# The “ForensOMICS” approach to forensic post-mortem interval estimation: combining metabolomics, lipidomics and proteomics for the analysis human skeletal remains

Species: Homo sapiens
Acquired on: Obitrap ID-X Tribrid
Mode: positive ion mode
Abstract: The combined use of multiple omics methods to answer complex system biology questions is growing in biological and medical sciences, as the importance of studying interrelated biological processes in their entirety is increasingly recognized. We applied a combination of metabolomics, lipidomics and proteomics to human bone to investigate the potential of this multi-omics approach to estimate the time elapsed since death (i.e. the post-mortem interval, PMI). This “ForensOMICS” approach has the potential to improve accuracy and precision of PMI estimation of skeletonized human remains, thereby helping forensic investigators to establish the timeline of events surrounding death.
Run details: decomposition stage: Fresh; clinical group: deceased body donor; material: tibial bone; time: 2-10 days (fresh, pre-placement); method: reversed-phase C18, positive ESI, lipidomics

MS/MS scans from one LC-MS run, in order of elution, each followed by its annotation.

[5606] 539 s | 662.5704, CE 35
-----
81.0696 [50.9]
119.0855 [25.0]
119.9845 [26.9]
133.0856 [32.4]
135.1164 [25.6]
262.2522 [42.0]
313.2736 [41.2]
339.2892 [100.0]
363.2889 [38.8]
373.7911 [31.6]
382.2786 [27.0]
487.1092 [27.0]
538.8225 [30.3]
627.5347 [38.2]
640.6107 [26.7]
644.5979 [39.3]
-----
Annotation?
Composition C41H76NO5+; not identified further. (p = 1.00).
Peaks: 81.0696 C6H9+ | 119.0855 C9H11+ | 135.1164 C10H15+ | 262.2522 C18H32N+ | 313.2736 C19H37O3+ | 339.2892 C21H39O3+ | 363.2889 C23H39O3+ | 627.5347 C41H71O4+ (H2O + NH3 lost)

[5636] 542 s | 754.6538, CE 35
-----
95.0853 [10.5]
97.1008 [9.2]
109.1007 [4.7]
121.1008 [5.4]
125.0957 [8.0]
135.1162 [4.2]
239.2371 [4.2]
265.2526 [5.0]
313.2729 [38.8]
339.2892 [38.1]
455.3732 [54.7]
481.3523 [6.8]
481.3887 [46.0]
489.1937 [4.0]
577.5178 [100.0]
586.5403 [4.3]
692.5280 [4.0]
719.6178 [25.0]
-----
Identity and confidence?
Composition C45H88NO7+; not identified further. Class: Glycerolipids. (p = 0.99).
Peaks: 95.0853 C7H11+ | 97.1008 C7H13+ | 109.1007 C8H13+ | 121.1008 C9H13+ | 125.0957 C8H13O+ | 135.1162 C10H15+ | 239.2371 C16H31O+ | 265.2526 C18H33O+ | 313.2729 C19H37O3+ | 339.2892 C21H39O3+ | 455.3732 C27H51O5+ | 481.3887 C29H53O5+ | 577.5178 C37H69O4+ (C8H19NO3 lost) | 586.5403 C35H72NO5+ (C10H16O2 lost) | 719.6178 C45H83O6+ (H2O + NH3 lost)

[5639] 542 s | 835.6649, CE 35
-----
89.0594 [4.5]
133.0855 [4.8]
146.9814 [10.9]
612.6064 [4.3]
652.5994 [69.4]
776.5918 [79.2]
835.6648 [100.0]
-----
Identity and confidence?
[M+Na]+ of SM 42:2;O2, C47H93N2O6P. (p = 0.93).
Peaks: 146.9814 C2H5NaO4P+ | 612.6064 C42H78NO+ | 776.5918 C44H84NNaO6P+ (C3H9N lost) | 835.6648 precursor

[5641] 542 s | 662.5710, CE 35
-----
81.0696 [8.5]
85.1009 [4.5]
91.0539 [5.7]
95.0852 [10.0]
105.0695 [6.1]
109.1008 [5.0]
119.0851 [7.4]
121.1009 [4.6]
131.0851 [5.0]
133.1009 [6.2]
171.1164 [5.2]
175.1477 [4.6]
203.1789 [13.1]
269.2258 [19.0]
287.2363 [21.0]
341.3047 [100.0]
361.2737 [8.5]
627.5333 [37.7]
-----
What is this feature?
diacylglycerol; DG 18:0_20:4; C41H72O5; [M+NH4]+.
Peaks: 81.0696 C6H9+ | 85.1009 C6H13+ | 91.0539 C7H7+ | 95.0852 C7H11+ | 105.0695 C8H9+ | 109.1008 C8H13+ | 119.0851 C9H11+ | 121.1009 C9H13+ | 131.0851 C10H11+ | 171.1164 C13H15+ | 175.1477 C13H19+ | 203.1789 C15H23+ | 269.2258 C20H29+ | 287.2363 C20H31O+ | 341.3047 C21H41O3+ | 361.2737 C23H37O3+ | 627.5333 C41H71O4+ (H2O + NH3 lost)

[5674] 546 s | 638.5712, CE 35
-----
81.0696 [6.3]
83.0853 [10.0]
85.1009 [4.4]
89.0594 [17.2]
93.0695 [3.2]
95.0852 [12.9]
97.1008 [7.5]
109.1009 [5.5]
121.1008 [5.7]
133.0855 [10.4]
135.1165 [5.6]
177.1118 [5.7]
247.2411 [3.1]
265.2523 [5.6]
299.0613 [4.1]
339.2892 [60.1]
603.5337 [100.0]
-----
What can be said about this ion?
Best ion formula, uncertain: C39H76NO5+.
Peaks: 81.0696 C6H9+ | 83.0853 C6H11+ | 85.1009 C6H13+ | 95.0852 C7H11+ | 97.1008 C7H13+ | 109.1009 C8H13+ | 121.1008 C9H13+ | 135.1165 C10H15+ | 265.2523 C18H33O+ | 339.2892 C21H39O3+ | 603.5337 C39H71O4+ (H2O + NH3 lost)

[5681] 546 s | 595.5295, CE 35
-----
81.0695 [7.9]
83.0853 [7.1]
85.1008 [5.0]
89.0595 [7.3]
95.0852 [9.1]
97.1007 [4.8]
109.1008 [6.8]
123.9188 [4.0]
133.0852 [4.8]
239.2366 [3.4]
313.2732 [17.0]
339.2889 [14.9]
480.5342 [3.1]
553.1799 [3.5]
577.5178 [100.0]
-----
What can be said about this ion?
Ion C37H71O5+, likely [M+H]+ of C37H70O5; structure open. (p = 0.99).
Peaks: 81.0695 C6H9+ | 83.0853 C6H11+ | 85.1008 C6H13+ | 95.0852 C7H11+ | 97.1007 C7H13+ | 109.1008 C8H13+ | 313.2732 C19H37O3+ | 339.2889 C21H39O3+ | 577.5178 C37H69O4+ (H2O lost)

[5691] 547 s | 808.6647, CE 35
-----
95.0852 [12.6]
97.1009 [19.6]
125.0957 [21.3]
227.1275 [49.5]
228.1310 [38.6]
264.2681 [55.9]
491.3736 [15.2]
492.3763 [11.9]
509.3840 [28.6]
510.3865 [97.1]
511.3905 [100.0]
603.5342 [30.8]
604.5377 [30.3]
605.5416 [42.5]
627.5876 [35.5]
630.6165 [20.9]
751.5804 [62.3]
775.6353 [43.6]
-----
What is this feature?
Head-group and chain ions give hexosylceramide: HexCer 18:1;O2/24:2, C48H89NO8, [M+H]+.
Peaks: 95.0852 C7H11+ | 97.1009 C7H13+ | 125.0957 C8H13O+ | 227.1275 C12H19O4+ | 264.2681 C18H34N+ | 491.3736 C30H51O5+ | 509.3840 C30H53O6+ | 603.5342 C39H71O4+ | 630.6165 C42H80NO2+ (C6H10O6 lost)

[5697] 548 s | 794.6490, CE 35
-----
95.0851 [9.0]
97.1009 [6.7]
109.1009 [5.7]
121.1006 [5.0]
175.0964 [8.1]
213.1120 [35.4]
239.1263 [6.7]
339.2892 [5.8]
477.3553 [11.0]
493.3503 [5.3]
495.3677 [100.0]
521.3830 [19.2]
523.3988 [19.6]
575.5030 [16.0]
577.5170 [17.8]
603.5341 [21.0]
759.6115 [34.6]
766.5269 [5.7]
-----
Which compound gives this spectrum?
Ion C47H88NO8+, likely [M+NH4]+ of C47H84O8; structure open. Class: Glycerolipids. (p = 0.95).
Peaks: 95.0851 C7H11+ | 97.1009 C7H13+ | 109.1009 C8H13+ | 121.1006 C9H13+ | 175.0964 C8H15O4+ | 213.1120 C11H17O4+ | 239.1263 C13H19O4+ | 339.2892 C21H39O3+ | 477.3553 C29H49O5+ | 493.3503 C29H49O6+ | 495.3677 C29H51O6+ | 521.3830 C31H53O6+ | 523.3988 C31H55O6+ | 575.5030 C37H67O4+ | 577.5170 C37H69O4+ | 603.5341 C39H71O4+ (C8H17NO4 lost) | 759.6115 C47H83O7+ (H2O + NH3 lost)

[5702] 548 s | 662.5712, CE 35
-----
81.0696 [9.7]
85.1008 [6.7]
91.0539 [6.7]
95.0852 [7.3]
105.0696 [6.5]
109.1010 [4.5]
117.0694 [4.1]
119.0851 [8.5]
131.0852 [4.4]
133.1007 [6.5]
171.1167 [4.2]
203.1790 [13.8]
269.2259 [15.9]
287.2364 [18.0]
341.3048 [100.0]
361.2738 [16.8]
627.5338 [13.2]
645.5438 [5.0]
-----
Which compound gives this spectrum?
DG 18:0_20:4, C41H72O5, [M+NH4]+; diacylglycerol by its class-specific fragments. Chain lengths come from the fragments; sn-positions and double-bond positions are open.
Peaks: 81.0696 C6H9+ | 85.1008 C6H13+ | 91.0539 C7H7+ | 95.0852 C7H11+ | 105.0696 C8H9+ | 109.1010 C8H13+ | 117.0694 C9H9+ | 119.0851 C9H11+ | 131.0852 C10H11+ | 171.1167 C13H15+ | 203.1790 C15H23+ | 269.2259 C20H29+ | 287.2364 C20H31O+ | 341.3048 C21H41O3+ | 361.2738 C23H37O3+ | 627.5338 C41H71O4+ (H2O + NH3 lost) | 645.5438 C41H73O5+ (NH3 lost)

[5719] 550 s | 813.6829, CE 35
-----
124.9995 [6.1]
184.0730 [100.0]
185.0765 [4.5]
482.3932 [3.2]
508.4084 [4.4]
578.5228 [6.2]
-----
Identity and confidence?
Level 3: SM 42:2;O2 | C47H93N2O6P | [M+H]+.
Peaks: 124.9995 C2H6O4P+ | 184.0730 C5H15NO4P+

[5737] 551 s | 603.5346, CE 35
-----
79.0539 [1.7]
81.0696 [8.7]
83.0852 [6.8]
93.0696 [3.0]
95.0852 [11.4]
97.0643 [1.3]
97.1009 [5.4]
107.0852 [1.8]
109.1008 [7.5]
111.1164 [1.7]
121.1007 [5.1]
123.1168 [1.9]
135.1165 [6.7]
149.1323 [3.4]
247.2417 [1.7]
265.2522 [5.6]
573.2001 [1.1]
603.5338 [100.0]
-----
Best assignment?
Composition C39H71O4+; not identified further. Class: Glycerolipids. (p = 1.00).
Peaks: 79.0539 C6H7+ | 81.0696 C6H9+ | 83.0852 C6H11+ | 93.0696 C7H9+ | 95.0852 C7H11+ | 97.0643 C6H9O+ | 97.1009 C7H13+ | 107.0852 C8H11+ | 109.1008 C8H13+ | 111.1164 C8H15+ | 121.1007 C9H13+ | 123.1168 C9H15+ | 135.1165 C10H15+ | 149.1323 C11H17+ | 247.2417 C18H31+ | 265.2522 C18H33O+ | 603.5338 precursor

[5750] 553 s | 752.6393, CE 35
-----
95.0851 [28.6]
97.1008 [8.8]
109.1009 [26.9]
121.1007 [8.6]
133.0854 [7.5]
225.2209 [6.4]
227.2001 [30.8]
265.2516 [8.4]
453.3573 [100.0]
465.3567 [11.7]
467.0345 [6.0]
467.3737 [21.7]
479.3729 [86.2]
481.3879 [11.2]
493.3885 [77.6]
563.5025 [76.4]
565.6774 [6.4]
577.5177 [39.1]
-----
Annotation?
Composition C45H86NO7+; not identified further. (p = 0.92).
Peaks: 95.0851 C7H11+ | 97.1008 C7H13+ | 109.1009 C8H13+ | 121.1007 C9H13+ | 225.2209 C15H29O+ | 227.2001 C14H27O2+ | 265.2516 C18H33O+ | 453.3573 C27H49O5+ | 465.3567 C28H49O5+ | 479.3729 C29H51O5+ | 481.3879 C29H53O5+ | 493.3885 C30H53O5+ | 563.5025 C36H67O4+ (C9H19NO3 lost) | 577.5177 C37H69O4+ (C8H17NO3 lost)

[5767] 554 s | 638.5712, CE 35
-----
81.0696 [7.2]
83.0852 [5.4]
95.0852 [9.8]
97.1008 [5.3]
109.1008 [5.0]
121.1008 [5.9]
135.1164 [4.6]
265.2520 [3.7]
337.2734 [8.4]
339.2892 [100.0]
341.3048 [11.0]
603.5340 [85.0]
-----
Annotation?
Level 3: DG 18:1_18:1 | C39H72O5 | [M+NH4]+.
Peaks: 81.0696 C6H9+ | 83.0852 C6H11+ | 95.0852 C7H11+ | 97.1008 C7H13+ | 109.1008 C8H13+ | 121.1008 C9H13+ | 135.1164 C10H15+ | 337.2734 C21H37O3+ | 339.2892 C21H39O3+ | 341.3048 C21H41O3+ | 603.5340 C39H71O4+ (H2O + NH3 lost)

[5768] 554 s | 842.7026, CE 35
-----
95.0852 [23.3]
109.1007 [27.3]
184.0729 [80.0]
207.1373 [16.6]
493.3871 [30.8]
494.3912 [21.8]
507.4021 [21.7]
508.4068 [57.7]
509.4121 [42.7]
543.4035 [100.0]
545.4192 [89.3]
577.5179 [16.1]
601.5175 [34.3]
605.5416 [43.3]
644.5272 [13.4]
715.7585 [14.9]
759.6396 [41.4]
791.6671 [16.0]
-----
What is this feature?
Formula only (level 4): ion C49H97NO7P+; adduct uncertain.
Peaks: 95.0852 C7H11+ | 109.1007 C8H13+ | 184.0729 C5H15NO4P+ | 207.1373 C13H19O2+ | 509.4121 C31H58O3P+ | 577.5179 C37H69O4+ | 759.6396 C48H88O4P+ (CH9NO3 lost)

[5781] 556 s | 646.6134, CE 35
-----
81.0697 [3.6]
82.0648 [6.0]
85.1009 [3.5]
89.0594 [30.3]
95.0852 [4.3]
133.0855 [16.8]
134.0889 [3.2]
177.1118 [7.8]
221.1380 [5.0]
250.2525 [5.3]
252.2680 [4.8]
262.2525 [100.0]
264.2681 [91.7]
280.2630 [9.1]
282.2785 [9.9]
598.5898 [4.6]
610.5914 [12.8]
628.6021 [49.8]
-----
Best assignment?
[M+H]+ of Cer 42:3;O2, C42H79NO3. (p = 0.96).
Peaks: 82.0648 C5H8N+ | 95.0852 C7H11+ | 250.2525 C17H32N+ | 252.2680 C17H34N+ | 262.2525 C18H32N+ | 264.2681 C18H34N+ | 280.2630 C18H34NO+ | 282.2785 C18H36NO+ | 598.5898 C41H76NO+ (CH4O2 lost) | 610.5914 C42H76NO+ (2 H2O lost) | 628.6021 C42H78NO2+ (H2O lost)

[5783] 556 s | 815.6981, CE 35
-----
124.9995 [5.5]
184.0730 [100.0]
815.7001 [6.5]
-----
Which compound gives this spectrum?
Ion C47H96N2O6P+, likely [M+H]+ of C47H95N2O6P; structure open. (p = 0.95).
Peaks: 124.9995 C2H6O4P+ | 184.0730 C5H15NO4P+ | 815.7001 precursor

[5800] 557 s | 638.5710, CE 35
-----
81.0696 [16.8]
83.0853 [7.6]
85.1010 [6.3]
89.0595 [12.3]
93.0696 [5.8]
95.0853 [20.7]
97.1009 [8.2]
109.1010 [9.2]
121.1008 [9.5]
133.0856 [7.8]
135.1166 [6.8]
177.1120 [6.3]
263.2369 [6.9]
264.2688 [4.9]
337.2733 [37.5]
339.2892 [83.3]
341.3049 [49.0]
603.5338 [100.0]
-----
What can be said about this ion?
DG 36:2, C39H72O5, [M+NH4]+; diacylglycerol by its class-specific fragments.
Peaks: 81.0696 C6H9+ | 83.0853 C6H11+ | 85.1010 C6H13+ | 93.0696 C7H9+ | 95.0853 C7H11+ | 97.1009 C7H13+ | 109.1010 C8H13+ | 121.1008 C9H13+ | 135.1166 C10H15+ | 263.2369 C18H31O+ | 264.2688 C18H34N+ | 337.2733 C21H37O3+ | 339.2892 C21H39O3+ | 341.3049 C21H41O3+ | 603.5338 C39H71O4+ (H2O + NH3 lost)

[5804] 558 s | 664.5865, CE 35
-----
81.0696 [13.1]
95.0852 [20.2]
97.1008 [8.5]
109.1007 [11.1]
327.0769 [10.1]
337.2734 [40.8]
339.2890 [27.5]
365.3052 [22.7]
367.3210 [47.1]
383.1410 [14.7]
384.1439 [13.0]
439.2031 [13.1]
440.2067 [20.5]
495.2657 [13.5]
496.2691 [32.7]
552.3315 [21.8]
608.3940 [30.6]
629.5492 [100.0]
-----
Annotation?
[M+NH4]+ of DG 38:3, C41H74O5 (rule-based lipid annotation).
Peaks: 81.0696 C6H9+ | 95.0852 C7H11+ | 97.1008 C7H13+ | 109.1007 C8H13+ | 337.2734 C21H37O3+ | 339.2890 C21H39O3+ | 365.3052 C23H41O3+ | 367.3210 C23H43O3+ | 629.5492 C41H73O4+ (H2O + NH3 lost)

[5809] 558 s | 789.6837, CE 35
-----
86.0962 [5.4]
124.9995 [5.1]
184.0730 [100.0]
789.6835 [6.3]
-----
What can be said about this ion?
Ion C45H94N2O6P+, likely [M+H]+ of C45H93N2O6P; structure open. Class: Sphingolipids. (p = 0.97).
Peaks: 86.0962 C5H12N+ | 124.9995 C2H6O4P+ | 184.0730 C5H15NO4P+ | 789.6835 precursor

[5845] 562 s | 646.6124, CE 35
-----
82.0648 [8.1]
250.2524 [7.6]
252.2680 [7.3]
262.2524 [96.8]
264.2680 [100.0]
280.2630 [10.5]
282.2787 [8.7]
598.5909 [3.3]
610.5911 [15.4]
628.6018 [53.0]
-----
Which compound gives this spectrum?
Lipid: Cer 42:3;O2 (C42H79NO3, [M+H]+).
Peaks: 82.0648 C5H8N+ | 250.2524 C17H32N+ | 252.2680 C17H34N+ | 262.2524 C18H32N+ | 264.2680 C18H34N+ | 280.2630 C18H34NO+ | 282.2787 C18H36NO+ | 610.5911 C42H76NO+ (2 H2O lost) | 628.6018 C42H78NO2+ (H2O lost)
